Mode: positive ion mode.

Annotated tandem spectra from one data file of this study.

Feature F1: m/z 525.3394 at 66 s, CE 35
70.0658 (60, C4H8N+), 84.0813 (12, C5H10N+), 86.0969 (11, C5H12N+), 98.0604 (6, C5H8NO+), 101.1077 (3), 110.0716 (2), 126.0550 (8, C6H8NO2+), 127.0866 (3), 129.1023 (16, C6H13N2O+), 130.0863 (8, C6H12NO2+), 147.1127 (23, C6H15N2O2+), 157.1335 (13, C8H17N2O+), 167.1178 (2), 185.1284 (5, C9H17N2O2+), 195.1127 (6, C10H15N2O2+), 213.1234 (4, C10H17N2O3+), 226.1548 (15, C11H20N3O2+), 244.1653 (74, C11H22N3O3+), 323.2074 (5, C16H27N4O3+), 341.2178 (100, C16H29N4O4+), 525.3427 (2, C25H45N6O6+ precursor)
Result: C25H45N6O6+; most likely C25H44N6O6 as [M+H]+. No structure assigned. Class: Polypeptides.
Ranked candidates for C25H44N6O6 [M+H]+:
  CCC(C)C(NC(=O)C(C)N)C(=O)N1CCCC1C(=O)N1CCCC1C(=O)NC(CCCCN)C(=O)O (in silico) 0.15
  CC(C)CC(NC(=O)C(C)N)C(=O)N1CCCC1C(=O)N1CCCC1C(=O)NC(CCCCN)C(=O)O (in silico) 0.09
  none of these 0.76

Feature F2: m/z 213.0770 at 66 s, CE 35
168.0556 (2, C10H6N3+), 170.0711 (2, C10H8N3+), 186.0661 (9, C10H8N3O+), 213.0768 (100, C11H9N4O+ precursor)
Result: C11H9N4O+; most likely C11H8N4O as [M+H]+. No structure assigned.

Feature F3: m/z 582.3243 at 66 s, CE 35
70.0658 (29, C4H8N+), 84.0450 (6, C4H6NO+), 84.0813 (28, C5H10N+), 127.0865 (3), 129.0662 (6, C5H9N2O2+), 129.1023 (100, C6H13N2O+), 155.0816 (3), 171.0764 (4), 187.1078 (5, C8H15N2O3+), 215.1391 (22, C10H19N2O3+), 240.1344 (10, C11H18N3O3+), 343.2336 (3), 351.1653 (3), 454.2300 (4, C20H32N5O7+), 465.2464 (2), 582.3165 (2), 582.3242 (7, C26H44N7O8+ precursor)
Result: C26H44N7O8+; most likely C26H43N7O8 as [M+H]+. No structure assigned.
Ranked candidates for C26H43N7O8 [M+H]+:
  CC(C)C(NC(=O)C1CCCN1C(=O)C(CCCCN)NC(=O)C(CCC(N)=O)NC(=O)C1CCC(=O)N1)C(=O)O (in silico) 0.21
  none of these 0.79

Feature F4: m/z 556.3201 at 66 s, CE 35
70.0657 (62, C4H8N+), 72.0814 (56, C4H10N+), 101.0716 (7, C4H9N2O+), 112.0874 (8, C5H10N3+), 115.0872 (11, C5H11N2O+), 116.0711 (8, C5H10NO2+), 127.0867 (23, C6H11N2O+), 129.0664 (5, C5H9N2O2+), 140.0819 (8, C6H10N3O+), 152.0823 (6, C7H10N3O+), 155.0818 (16, C7H11N2O2+), 158.0928 (11, C6H12N3O2+), 175.1191 (11, C6H15N4O2+), 183.1123 (5, C9H15N2O2+), 212.1399 (11, C10H18N3O2+), 215.1150 (13, C8H15N4O3+), 255.1448 (35), 295.1429 (7, C16H17N5O+•), 312.1665 (46, C13H22N5O4+), 411.2355 (8, C18H31N6O5+), 539.2928 (5, C23H39N8O7+), 556.3194 (100, C23H42N9O7+ precursor)
Result: C23H42N9O7+; most likely C23H41N9O7 as [M+H]+. No structure assigned. Class: Polypeptides.

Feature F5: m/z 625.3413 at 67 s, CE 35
70.0658 (100, C4H8N+), 112.0532 (5), 112.0874 (7, C5H10N3+), 115.0867 (10, C5H11N2O+), 127.0866 (21, C6H11N2O+), 140.0818 (8, C6H10N3O+), 141.1020 (6, C7H13N2O+), 144.8553 (5), 152.0822 (5, C7H10N3O+), 155.0815 (15, C7H11N2O2+), 169.0970 (8, C8H13N2O2+), 175.1183 (5, C6H15N4O2+), 212.1384 (7), 215.1138 (8, C8H15N4O3+), 226.1185 (24, C10H16N3O3+), 255.1448 (24), 269.1615 (6, C12H21N4O3+), 312.1666 (19), 326.1785 (6, C9H24N7O6+), 383.2074 (5), 480.2575 (6, C21H34N7O6+), 625.3410 (65, C26H45N10O8+ precursor)
Result: C26H45N10O8+; most likely C26H44N10O8 as [M+H]+. No structure assigned. Class: Polypeptides.

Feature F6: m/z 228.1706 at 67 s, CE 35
70.0658 (5, C4H8N+), 72.0814 (10, C4H10N+), 82.0657 (3), 84.0813 (19, C5H10N+), 85.0402 (4, C3H5N2O+), 99.0921 (12, C5H11N2+), 112.0759 (9, C6H10NO+), 127.0867 (41, C6H11N2O+), 129.1023 (5, C6H13N2O+), 138.1277 (7, C9H16N+), 155.0814 (3), 156.0896 (2), 166.1226 (2), 183.1492 (27, C10H19N2O+), 211.1440 (100, C11H19N2O2+), 228.1707 (35, C11H22N3O2+ precursor)
Result: The ion is C11H22N3O2+. Class: Carboxylic acids and derivatives.
Ranked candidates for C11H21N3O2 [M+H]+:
  3-(4-aminobutyl)-6-propan-2-ylpiperazine-2,5-dione, CC(C)C1NC(=O)C(CCCCN)NC1=O (in silico) 0.10
  none of these 0.90

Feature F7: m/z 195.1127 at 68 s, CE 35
70.0658 (8, C4H8N+), 98.0605 (6, C5H8NO+), 125.0710 (100, C6H9N2O+), 138.0661 (3), 152.0566 (3), 153.0657 (11, C7H9N2O2+), 167.1178 (17, C9H15N2O+), 171.0765 (2), 180.0515 (4), 195.1125 (55, C10H15N2O2+ precursor)
Result: The ion is C10H15N2O2+.
Ranked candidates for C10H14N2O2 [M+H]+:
  O=C1C2CCCN2C(=O)C2CCCN12 0.40
  C=CCC1NC(=O)C2CCCN2C1=O 0.16
  3,6-bis(prop-2-enyl)piperazine-2,5-dione, C=CCC1NC(=O)C(CC=C)NC1=O 0.06
  none of these 0.38

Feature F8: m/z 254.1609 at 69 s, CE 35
70.0658 (4, C4H8N+), 98.0604 (5, C5H8NO+), 125.0710 (7, C6H9N2O+), 166.1338 (5, C9H16N3+), 167.1178 (21, C9H15N2O+), 194.1287 (39, C10H16N3O+), 195.1125 (100, C10H15N2O2+), 220.1079 (3), 237.1343 (5, C11H17N4O2+), 254.1608 (53, C11H20N5O2+ precursor)
Result: The ion is C11H20N5O2+. Class: Carboxylic acids and derivatives.

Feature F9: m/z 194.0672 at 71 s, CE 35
122.0350 (2, C5H4N3O+), 124.0506 (2, C5H6N3O+), 135.0440 (1), 142.0611 (1), 143.0450 (1), 148.0754 (1), 149.0458 (1, C6H5N4O+), 166.0723 (6, C6H8N5O+), 167.0562 (12, C6H7N4O2+), 176.0564 (1, C7H6N5O+), 177.0406 (7, C7H5N4O2+), 188.9243 (1), 194.0671 (100, C7H8N5O2+ precursor)
Result: C7H8N5O2+; most likely C7H7N5O2 as [M+H]+. No structure assigned. Class: Pteridines and derivatives.
Ranked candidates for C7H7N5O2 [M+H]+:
  6-(hydroxymethyl)-2-imino-1H-pteridin-4-ol, N=c1nc(O)c2nc(CO)cnc2[nH]1 0.43
  2-amino-3-methyl-5H-pteridine-4,6-dione, Cn1c(N)nc2ncc(=O)[nH]c2c1=O 0.08
  2-amino-7-methyl-3,5-dihydropteridine-4,6-dione, Cc1nc2[nH]c(=N)nc(O)c2[nH]c1=O 0.05
  2-amino-3-methyl-8H-pteridine-4,7-dione, Cn1c(N)nc2[nH]c(=O)cnc2c1=O 0.03
  none of these 0.41

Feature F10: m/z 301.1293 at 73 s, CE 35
70.0657 (3), 82.0531 (7), 83.0609 (6, C4H7N2+), 95.0608 (2), 107.0495 (3), 110.0716 (100, C5H8N3+), 119.0495 (2), 122.0698 (2), 127.0865 (2), 136.0756 (24, C8H10NO+), 138.0662 (3), 146.0600 (3), 166.0611 (14, C7H8N3O2+), 177.0770 (2), 228.1130 (33, C13H14N3O+), 273.1343 (15, C14H17N4O2+), 284.1026 (8, C15H14N3O3+), 301.1291 (59, C15H17N4O3+ precursor)
Result: C15H17N4O3+; most likely C15H16N4O3 as [M+H]+. No structure assigned.
Ranked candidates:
  O=C1NC(Cc2cnc[nH]2)C(=O)NC1Cc1ccc(O)cc1 as [M+H]+ (in silico) 0.19
  YH dipeptide, NC(Cc1ccc(O)cc1)C(=O)NC(Cc1cnc[nH]1)C(=O)O as [M+H-H2O]+ 0.05
  none of these 0.76

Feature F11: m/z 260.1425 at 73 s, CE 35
84.0813 (12, C5H10N+), 86.0970 (4), 104.0531 (2), 112.0760 (4), 129.1023 (10, C6H13N2O+), 130.0861 (3), 139.0502 (3), 139.0865 (19, C7H11N2O+), 147.1127 (4), 150.0913 (3), 159.0589 (3), 167.0815 (3), 167.1178 (12, C9H15N2O+), 177.1020 (9, C10H13N2O+), 195.1127 (100, C10H15N2O2+), 215.1213 (3), 243.1160 (57, C11H19N2O2S+), 260.1423 (19, C11H22N3O2S+ precursor)
Result: C11H22N3O2S+; most likely C11H21N3O2S as [M+H]+. No structure assigned.

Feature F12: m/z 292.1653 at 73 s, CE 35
84.0813 (36, C5H10N+), 85.0402 (29, C3H5N2O+), 107.0494 (27, C7H7O+), 112.0759 (15, C6H10NO+), 113.0348 (4, C4H5N2O2+), 129.1022 (9, C6H13N2O+), 135.0679 (3), 136.0756 (39, C8H10NO+), 141.1021 (3), 146.0600 (13, C9H8NO+), 163.0865 (7, C9H11N2O+), 169.0970 (12, C8H13N2O2+), 173.0707 (3), 174.0547 (4), 191.0814 (7, C10H11N2O2+), 202.1225 (11, C13H16NO+), 219.0764 (4, C11H11N2O3+), 230.1177 (3), 247.1438 (24, C14H19N2O2+), 275.1386 (100, C15H19N2O3+), 292.1653 (27, C15H22N3O3+ precursor)
Result: C15H22N3O3+; most likely C15H21N3O3 as [M+H]+. No structure assigned. Class: Carboxylic acids and derivatives.
